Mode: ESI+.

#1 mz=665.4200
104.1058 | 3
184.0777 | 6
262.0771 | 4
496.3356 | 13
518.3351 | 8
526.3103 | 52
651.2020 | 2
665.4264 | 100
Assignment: Unassigned. RT 89 s.

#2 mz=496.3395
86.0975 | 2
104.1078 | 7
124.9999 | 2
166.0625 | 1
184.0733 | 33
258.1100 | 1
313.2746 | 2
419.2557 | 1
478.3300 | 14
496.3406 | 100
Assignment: Fragments are those of a lysophosphatidylcholine. Mass fits LPC 16:0, C24H50NO7P, as [M+H]+. RT 101 s.
Peak formulas, by exact mass: 496.3406 precursor; 478.3300 C24H49NO6P+ loss of H2O; 313.2746 C19H37O3+; 184.0733 C5H15NO4P+; 124.9999 C2H6O4P+; 104.1078 C5H14NO+; 86.0975 C5H12N+

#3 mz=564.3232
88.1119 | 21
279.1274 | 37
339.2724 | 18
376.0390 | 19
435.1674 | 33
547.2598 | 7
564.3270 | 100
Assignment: Not annotated. RT 103 s.

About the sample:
Run type: pooled QC
Method: positive ion mode
Title: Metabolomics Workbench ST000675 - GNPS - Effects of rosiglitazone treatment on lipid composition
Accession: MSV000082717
